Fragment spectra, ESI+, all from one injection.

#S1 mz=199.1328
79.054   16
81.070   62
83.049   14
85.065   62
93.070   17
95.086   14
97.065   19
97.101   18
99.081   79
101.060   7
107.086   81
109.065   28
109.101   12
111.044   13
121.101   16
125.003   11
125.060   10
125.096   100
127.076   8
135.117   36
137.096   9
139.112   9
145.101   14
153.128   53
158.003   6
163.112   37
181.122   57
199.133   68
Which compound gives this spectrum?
Ion formula C11H19O3+; adduct and structure open. (p = 1.00). RT 1.2 min.
Peak formulas, by exact mass: 79.054 = C6H7+ | 81.070 = C6H9+ | 83.049 = C5H7O+ | 85.065 = C5H9O+ | 93.070 = C7H9+ | 95.086 = C7H11+ | 97.065 = C6H9O+ | 97.101 = C7H13+ | 99.081 = C6H11O+ | 101.060 = C5H9O2+ (loss of C6H10O) | 107.086 = C8H11+ (loss of C3H8O3) | 109.065 = C7H9O+ (loss of C4H10O2) | 109.101 = C8H13+ (loss of C3H6O3) | 111.044 = C6H7O2+ (loss of C5H12O) | 121.101 = C9H13+ (loss of C2H6O3) | 125.060 = C7H9O2+ (loss of C4H10O) | 125.096 = C8H13O+ (loss of C3H6O2) | 127.076 = C7H11O2+ (loss of C4H8O) | 135.117 = C10H15+ (loss of CH2O2 + H2O) | 137.096 = C9H13O+ (loss of C2H6O2) | 139.112 = C9H15O+ (loss of C2H4O2) | 145.101 = C11H13+ (loss of 3 H2O) | 153.128 = C10H17O+ (loss of CH2O2) | 163.112 = C11H15O+ (loss of 2 H2O) | 181.122 = C11H17O2+ (loss of H2O) | 199.133 = C11H19O3+ (precursor)

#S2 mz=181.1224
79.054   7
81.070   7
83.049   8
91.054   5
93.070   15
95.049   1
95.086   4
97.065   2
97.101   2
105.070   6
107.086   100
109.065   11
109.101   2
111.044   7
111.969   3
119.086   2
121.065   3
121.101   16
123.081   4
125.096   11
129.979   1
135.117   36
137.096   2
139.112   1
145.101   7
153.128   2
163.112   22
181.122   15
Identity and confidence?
Ion formula C11H17O2+; adduct and structure open. Likely class: Benzofurans. (p = 1.00) Co-elutes with S1, which gives this ion as a fragment: possibly formed in the source. RT 1.3 min.
Peak formulas, by exact mass: 79.054 = C6H7+ | 81.070 = C6H9+ | 83.049 = C5H7O+ (loss of C6H10O) | 91.054 = C7H7+ (loss of C4H10O2) | 93.070 = C7H9+ (loss of C4H8O2) | 95.086 = C7H11+ (loss of C4H6O2) | 105.070 = C8H9+ (loss of C3H8O2) | 107.086 = C8H11+ (loss of C3H6O2) | 109.065 = C7H9O+ (loss of C4H8O) | 111.044 = C6H7O2+ (loss of C5H10) | 121.101 = C9H13+ (loss of C2H4O2) | 123.081 = C8H11O+ (loss of C3H6O) | 125.096 = C8H13O+ (loss of C3H4O) | 135.117 = C10H15+ (loss of CH2O2) | 145.101 = C11H13+ (loss of 2 H2O) | 163.112 = C11H15O+ (loss of H2O) | 181.122 = C11H17O2+ (precursor)

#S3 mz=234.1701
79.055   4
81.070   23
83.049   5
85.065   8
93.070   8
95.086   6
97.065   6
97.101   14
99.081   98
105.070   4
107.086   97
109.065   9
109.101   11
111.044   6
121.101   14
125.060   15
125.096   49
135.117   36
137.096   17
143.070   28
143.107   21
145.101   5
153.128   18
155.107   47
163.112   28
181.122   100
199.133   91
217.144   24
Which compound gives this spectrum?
Ion formula C11H24NO4+; adduct and structure open. (p = 1.00). RT 1.3 min.
Peak formulas, by exact mass: 79.055 = C6H7+ | 81.070 = C6H9+ | 83.049 = C5H7O+ | 85.065 = C5H9O+ | 93.070 = C7H9+ | 95.086 = C7H11+ | 97.065 = C6H9O+ | 97.101 = C7H13+ | 99.081 = C6H11O+ | 107.086 = C8H11+ | 109.065 = C7H9O+ | 109.101 = C8H13+ | 111.044 = C6H7O2+ | 121.101 = C9H13+ | 125.060 = C7H9O2+ | 125.096 = C8H13O+ | 135.117 = C10H15+ (loss of CH9NO4) | 137.096 = C9H13O+ (loss of C2H11NO3) | 143.107 = C8H15O2+ (loss of C3H9NO2) | 145.101 = C11H13+ (loss of H11NO4) | 153.128 = C10H17O+ (loss of CH7NO3) | 155.107 = C9H15O2+ (loss of C2H9NO2) | 163.112 = C11H15O+ (loss of H9NO3) | 181.122 = C11H17O2+ (loss of 2 H2O + NH3) | 199.133 = C11H19O3+ (loss of H2O + NH3) | 217.144 = C11H21O4+ (loss of NH3)

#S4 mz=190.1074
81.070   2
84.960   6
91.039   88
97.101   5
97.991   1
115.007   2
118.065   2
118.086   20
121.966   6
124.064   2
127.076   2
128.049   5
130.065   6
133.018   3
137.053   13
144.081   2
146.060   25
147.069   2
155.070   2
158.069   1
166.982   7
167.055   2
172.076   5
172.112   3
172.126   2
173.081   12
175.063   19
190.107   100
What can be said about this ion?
Ion formula C8H16NO4+; adduct and structure open. (p = 0.96). RT 1.4 min.
Peak formulas, by exact mass: 91.039 = C3H7O3+ (loss of C5H9NO) | 97.101 = C7H13+ (loss of CH3NO4) | 118.086 = C5H12NO2+ (loss of C3H4O2) | 173.081 = C8H13O4+ (loss of NH3) | 190.107 = C8H16NO4+ (precursor)

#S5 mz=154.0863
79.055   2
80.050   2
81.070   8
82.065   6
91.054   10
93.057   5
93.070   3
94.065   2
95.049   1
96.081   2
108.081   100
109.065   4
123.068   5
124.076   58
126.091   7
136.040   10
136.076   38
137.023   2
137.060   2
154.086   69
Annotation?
Ion formula C8H12NO2+; adduct and structure open. (p = 0.99). RT 1.4 min.
Peak formulas, by exact mass: 81.070 = C6H9+ (loss of C2H3NO2) | 82.065 = C5H8N+ (loss of C3H4O2) | 91.054 = C7H7+ (loss of CH5NO2) | 108.081 = C7H10N+ (loss of CH2O2) | 109.065 = C7H9O+ (loss of CH3NO) | 124.076 = C7H10NO+ (loss of CH2O) | 126.091 = C7H12NO+ (loss of CO) | 136.076 = C8H10NO+ (loss of H2O) | 154.086 = C8H12NO2+ (precursor)

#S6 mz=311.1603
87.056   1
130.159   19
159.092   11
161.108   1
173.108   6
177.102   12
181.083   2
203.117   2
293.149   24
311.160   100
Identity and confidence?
Ion C15H23N2O5+; neutral C15H22N2O5, RDBE 6; structure open. RT 1.4 min.
Peak formulas, by exact mass: 87.056 = C3H7N2O+ | 159.092 = C10H11N2+ | 161.108 = C10H13N2+ | 173.108 = C11H13N2+ | 177.102 = C10H13N2O+ | 181.083 = C5H13N2O5+ | 203.117 = C12H15N2O+ | 293.149 = C15H21N2O4+ (loss of H2O) | 311.160 = C15H23N2O5+ (precursor)

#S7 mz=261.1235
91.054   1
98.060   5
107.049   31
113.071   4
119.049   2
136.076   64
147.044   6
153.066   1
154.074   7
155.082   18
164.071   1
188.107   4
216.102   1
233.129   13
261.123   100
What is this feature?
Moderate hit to cyclo(tyrosyl-prolyl), O=C1C(Cc2ccc(O)cc2)N=C(O)C2CCCN12; C14H16N2O3 as [M+H]+. The formula is firmer than the structure. RT 1.4 min.
Peak formulas, by exact mass: 98.060 = C5H8NO+ | 107.049 = C7H7O+ | 113.071 = C5H9N2O+ | 119.049 = C8H7O+ | 136.076 = C8H10NO+ | 147.044 = C9H7O2+ | 154.074 = C7H10N2O2+• | 155.082 = C7H11N2O2+ | 188.107 = C12H14NO+ (loss of C2H3NO2) | 233.129 = C13H17N2O2+ (loss of CO) | 261.123 = C14H17N2O3+ (precursor)

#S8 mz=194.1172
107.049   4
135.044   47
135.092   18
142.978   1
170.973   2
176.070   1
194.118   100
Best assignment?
Ion formula C11H16NO2+; adduct and structure open. (p = 1.00). RT 1.5 min.
Peak formulas, by exact mass: 107.049 = C7H7O+ (loss of C4H9NO) | 135.044 = C8H7O2+ (loss of C3H9N) | 194.118 = C11H16NO2+ (precursor)

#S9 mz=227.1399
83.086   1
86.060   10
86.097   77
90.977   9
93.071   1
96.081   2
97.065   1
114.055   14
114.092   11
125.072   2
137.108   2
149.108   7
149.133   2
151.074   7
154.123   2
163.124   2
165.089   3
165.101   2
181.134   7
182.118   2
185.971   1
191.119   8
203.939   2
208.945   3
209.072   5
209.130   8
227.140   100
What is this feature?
Ion C11H19N2O3+, likely [M+H]+ of C11H18N2O3; structure open. (p = 0.95). RT 1.5 min.
Possible structures for C11H18N2O3 [M+H]+ (probability): CC(C)CC1NC(=O)C2C(O)CCN2C1=O: 7% | cyclo(L-Leu-L-4-Hyp), CC(C)CC1NC(=O)C2CC(O)CN2C1=O: 6% | CC(C)CC1N=C(O)C2CCC(O)N2C1=O: 4% | none of these: 83%
Peak formulas, by exact mass: 86.060 = C4H8NO+ | 86.097 = C5H12N+ | 114.055 = C5H8NO2+ | 114.092 = C6H12NO+ | 149.108 = C9H13N2+ (loss of C2H6O3) | 181.134 = C10H17N2O+ (loss of CH2O2) | 191.119 = C11H15N2O+ (loss of 2 H2O) | 227.140 = C11H19N2O3+ (precursor)

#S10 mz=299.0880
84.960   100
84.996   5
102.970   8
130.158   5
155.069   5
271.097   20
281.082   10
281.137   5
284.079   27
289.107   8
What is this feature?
Not annotated. RT 1.5 min.

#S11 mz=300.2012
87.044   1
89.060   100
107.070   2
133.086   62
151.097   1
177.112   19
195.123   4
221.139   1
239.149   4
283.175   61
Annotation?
C12H26O7, seen as [M+NH4]+; assigned to Hexaethylene glycol, OCCOCCOCCOCCOCCOCCO. Likely class: Organooxygen compounds. (p = 0.95). RT 1.5 min.
Possible structures for C12H26O7 [M+NH4]+ (probability): Hexaethylene glycol, OCCOCCOCCOCCOCCOCCO: 95% | none of these: 5%
Peak formulas, by exact mass: 89.060 = C4H9O2+ (piece *CCOCCO) | 133.086 = C6H13O3+ (piece *CCOCCOCCO) | 195.123 = C8H19O5+ (piece *OCCOCCOCCOCCO) | 283.175 = C12H27O7+ (loss of NH3)

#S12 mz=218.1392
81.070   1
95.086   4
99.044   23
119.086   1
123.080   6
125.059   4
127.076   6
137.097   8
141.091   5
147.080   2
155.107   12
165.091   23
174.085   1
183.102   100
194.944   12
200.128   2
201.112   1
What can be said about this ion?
Ion formula C10H20NO4+; adduct and structure open. (p = 1.00). RT 1.5 min.
Peak formulas, by exact mass: 99.044 = C5H7O2+ | 123.080 = C8H11O+ (loss of C2H9NO3) | 127.076 = C7H11O2+ (loss of C3H9NO2) | 137.097 = C9H13O+ (loss of CH7NO3) | 141.091 = C8H13O2+ (loss of C2H7NO2) | 155.107 = C9H15O2+ (loss of CH5NO2) | 165.091 = C10H13O2+ (loss of 2 H2O + NH3) | 183.102 = C10H15O3+ (loss of H2O + NH3)

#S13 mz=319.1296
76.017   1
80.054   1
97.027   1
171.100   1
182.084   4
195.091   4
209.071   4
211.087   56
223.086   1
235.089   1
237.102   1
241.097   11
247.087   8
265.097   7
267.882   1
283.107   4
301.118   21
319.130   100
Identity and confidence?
Ion C16H19N2O5+, likely [M+H]+ of C16H18N2O5; structure open. (p = 0.99). RT 1.6 min.
Possible structures for C16H18N2O5 [M+H]+ (probability): 1-(1H-perimidin-2-yl)pentane-1,2,3,4,5-pentol, OCC(O)C(O)C(O)C(O)C1=Nc2cccc3cccc(c23)N1: 16% | 1-(9H-pyrido[3,4-b]indol-1-yl)pentane-1,2,3,4,5-pentol, OCC(O)C(O)C(O)C(O)c1nccc2c1[nH]c1ccccc12 (in silico): 13% | 1-(1H-benzo[f]benzimidazol-2-yl)pentane-1,2,3,4,5-pentol, OCC(O)C(O)C(O)C(O)c1nc2cc3ccccc3cc2[nH]1: 13% | OCc1cc2c([nH]c3ccccc32)c(C(O)C(O)C(O)CO)n1: 6% | none of these: 52%
Peak formulas, by exact mass: 195.091 = C13H11N2+ | 209.071 = C13H9N2O+ | 211.087 = C13H11N2O+ | 241.097 = C14H13N2O2+ (loss of C2H6O3) | 247.087 = C16H11N2O+ (loss of H8O4) | 265.097 = C16H13N2O2+ (loss of 3 H2O) | 283.107 = C16H15N2O3+ (loss of 2 H2O) | 301.118 = C16H17N2O4+ (loss of H2O) | 319.130 = C16H19N2O5+ (precursor)

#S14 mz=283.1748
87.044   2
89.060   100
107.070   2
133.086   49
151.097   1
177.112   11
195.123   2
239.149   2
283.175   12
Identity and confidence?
Level 2: Hexaethylene glycol | C12H26O7 | [M+H]+ | OCCOCCOCCOCCOCCOCCO Possibly an in-source product of S11. RT 1.6 min.
Peak formulas, by exact mass: 87.044 = C4H7O2+ | 89.060 = C4H9O2+ (piece *CCOCCO) | 133.086 = C6H13O3+ (piece *CCOCCOCCO) | 151.097 = C6H15O4+ (piece *OCCOCCOCCO) | 177.112 = C8H17O4+ (piece *CCOCCOCCOCCO) | 195.123 = C8H19O5+ (piece *OCCOCCOCCOCCO) | 239.149 = C10H23O6+ (loss of C2H4O) | 283.175 = C12H27O7+ (precursor)

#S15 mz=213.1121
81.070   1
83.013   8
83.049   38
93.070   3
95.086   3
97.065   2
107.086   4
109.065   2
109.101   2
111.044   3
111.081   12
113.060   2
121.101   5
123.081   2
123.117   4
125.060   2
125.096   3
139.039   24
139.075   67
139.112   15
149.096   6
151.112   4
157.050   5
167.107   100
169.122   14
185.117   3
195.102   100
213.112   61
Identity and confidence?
Ion formula C11H17O4+; adduct and structure open. (p = 1.00). RT 1.6 min.
Peak formulas, by exact mass: 83.013 = C4H3O2+ | 83.049 = C5H7O+ | 111.081 = C7H11O+ | 121.101 = C9H13+ (loss of C2H4O4) | 139.039 = C7H7O3+ (loss of C4H10O) | 139.075 = C8H11O2+ (loss of C3H6O2) | 139.112 = C9H15O+ (loss of C2H2O3) | 149.096 = C10H13O+ (loss of CH2O2 + H2O) | 151.112 = C10H15O+ (loss of CH2O3) | 157.050 = C7H9O4+ (loss of C4H8) | 167.107 = C10H15O2+ (loss of CH2O2) | 169.122 = C10H17O2+ (loss of CO2) | 195.102 = C11H15O3+ (loss of H2O) | 213.112 = C11H17O4+ (precursor)

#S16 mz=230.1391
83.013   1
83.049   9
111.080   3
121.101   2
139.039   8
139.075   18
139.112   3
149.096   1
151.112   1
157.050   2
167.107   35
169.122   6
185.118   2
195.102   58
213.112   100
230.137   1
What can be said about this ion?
Ion formula C11H20NO4+; adduct and structure open. (p = 1.00). RT 1.6 min.
Peak formulas, by exact mass: 83.049 = C5H7O+ | 139.075 = C8H11O2+ (loss of C3H9NO2) | 167.107 = C10H15O2+ (loss of CH5NO2) | 169.122 = C10H17O2+ (loss of CH3NO2) | 195.102 = C11H15O3+ (loss of H2O + NH3) | 213.112 = C11H17O4+ (loss of NH3) | 230.137 = C11H20NO4+ (precursor)

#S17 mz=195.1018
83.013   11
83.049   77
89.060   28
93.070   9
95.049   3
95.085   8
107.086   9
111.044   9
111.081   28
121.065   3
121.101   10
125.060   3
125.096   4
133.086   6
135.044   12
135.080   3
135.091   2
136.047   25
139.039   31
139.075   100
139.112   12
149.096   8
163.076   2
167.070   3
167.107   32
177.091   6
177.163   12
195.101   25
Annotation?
Ion formula C11H15O3+; adduct and structure open. (p = 1.00) May be an in-source fragment of S15. RT 1.6 min.
Peak formulas, by exact mass: 83.013 = C4H3O2+ | 83.049 = C5H7O+ | 93.070 = C7H9+ | 95.085 = C7H11+ | 107.086 = C8H11+ (loss of C3H4O3) | 111.044 = C6H7O2+ (loss of C5H8O) | 111.081 = C7H11O+ (loss of C4H4O2) | 121.101 = C9H13+ (loss of C2H2O3) | 135.044 = C8H7O2+ (loss of C3H8O) | 139.039 = C7H7O3+ (loss of C4H8) | 139.075 = C8H11O2+ (loss of C3H4O) | 139.112 = C9H15O+ (loss of C2O2) | 149.096 = C10H13O+ (loss of CH2O2) | 167.107 = C10H15O2+ (loss of CO) | 177.091 = C11H13O2+ (loss of H2O) | 195.101 = C11H15O3+ (precursor)

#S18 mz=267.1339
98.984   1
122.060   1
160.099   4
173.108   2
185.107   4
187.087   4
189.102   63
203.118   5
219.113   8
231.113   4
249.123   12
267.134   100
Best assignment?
Ion C13H19N2O4+, likely [M+H]+ of C13H18N2O4; structure open. (p = 0.93). RT 1.6 min.
Possible structures for C13H18N2O4 [M+H]+ (probability): Cc1cc2nc(C(O)C(O)C(O)CO)[nH]c2cc1C (in silico): 20% | none of these: 80%
Peak formulas, by exact mass: 185.107 = C12H13N2+ (loss of CH6O4) | 187.087 = C11H11N2O+ (loss of C2H8O3) | 189.102 = C11H13N2O+ (loss of C2H6O3) | 203.118 = C12H15N2O+ (loss of CH2O2 + H2O) | 219.113 = C12H15N2O2+ (loss of CH4O2) | 231.113 = C13H15N2O2+ (loss of 2 H2O) | 249.123 = C13H17N2O3+ (loss of H2O) | 267.134 = C13H19N2O4+ (precursor)

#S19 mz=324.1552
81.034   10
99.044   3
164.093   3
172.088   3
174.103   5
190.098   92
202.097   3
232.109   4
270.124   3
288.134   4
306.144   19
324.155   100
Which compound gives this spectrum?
Ion C15H22N3O5+, likely [M+H]+ of C15H21N3O5; structure open. (p = 0.93). RT 1.6 min.
Peak formulas, by exact mass: 81.034 = C5H5O+ | 174.103 = C10H12N3+ | 190.098 = C10H12N3O+ | 232.109 = C12H14N3O2+ (loss of C3H8O3) | 288.134 = C15H18N3O3+ (loss of 2 H2O) | 306.144 = C15H20N3O4+ (loss of H2O) | 324.155 = C15H22N3O5+ (precursor)

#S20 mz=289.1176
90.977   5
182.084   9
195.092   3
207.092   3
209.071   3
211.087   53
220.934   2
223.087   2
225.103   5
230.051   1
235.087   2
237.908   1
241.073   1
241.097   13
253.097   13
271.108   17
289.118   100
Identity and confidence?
Ion C15H17N2O4+, likely [M+H]+ of C15H16N2O4; structure open. (p = 0.99). RT 1.7 min.
Possible structures for C15H16N2O4 [M+H]+ (probability): OCC(O)C(O)C(O)c1nccc2c1[nH]c1ccccc12 (in silico): 16% | none of these: 84%
Peak formulas, by exact mass: 182.084 = C12H10N2+• | 195.092 = C13H11N2+ (loss of C2H6O4) | 207.092 = C14H11N2+ (loss of CH6O4) | 209.071 = C13H9N2O+ (loss of C2H8O3) | 211.087 = C13H11N2O+ (loss of C2H6O3) | 225.103 = C14H13N2O+ (loss of CH2O2 + H2O) | 235.087 = C15H11N2O+ (loss of 3 H2O) | 241.097 = C14H13N2O2+ (loss of CH4O2) | 253.097 = C15H13N2O2+ (loss of 2 H2O) | 271.108 = C15H15N2O3+ (loss of H2O) | 289.118 = C15H17N2O4+ (precursor)

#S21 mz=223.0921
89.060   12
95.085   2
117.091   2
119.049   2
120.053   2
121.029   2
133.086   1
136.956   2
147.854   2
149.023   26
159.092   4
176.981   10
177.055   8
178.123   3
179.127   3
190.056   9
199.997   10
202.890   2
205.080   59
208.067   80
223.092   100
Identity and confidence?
No confident match or formula. RT 1.7 min.

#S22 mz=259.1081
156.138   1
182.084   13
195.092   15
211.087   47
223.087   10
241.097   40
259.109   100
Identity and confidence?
Ion C14H15N2O3+, likely [M+H]+ of C14H14N2O3; structure open. Likely class: Harmala alkaloids. (p = 1.00). RT 1.7 min.
Possible structures for C14H14N2O3 [M+H]+ (probability): Pyridindolol, OCc1cc2c([nH]c3ccccc32)c(C(O)CO)n1: 30% | OCC(O)C(O)c1nccc2c1[nH]c1ccccc12 (in silico): 8% | none of these: 62%
Peak formulas, by exact mass: 182.084 = C12H10N2+• | 195.092 = C13H11N2+ (loss of CH2O2 + H2O) | 211.087 = C13H11N2O+ (loss of CH4O2) | 223.087 = C14H11N2O+ (loss of 2 H2O) | 241.097 = C14H13N2O2+ (loss of H2O) | 259.109 = C14H15N2O3+ (precursor)

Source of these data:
Organism: Amycolatopsis
Mass spectrometer: Q-Exactive
Study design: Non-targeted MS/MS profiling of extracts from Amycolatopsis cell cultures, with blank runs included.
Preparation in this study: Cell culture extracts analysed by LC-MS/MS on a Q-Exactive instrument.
Method: Q-Exactive LC-MS/MS
Material: cell culture extract
Data set: Amycolatopsis Extracts
MassIVE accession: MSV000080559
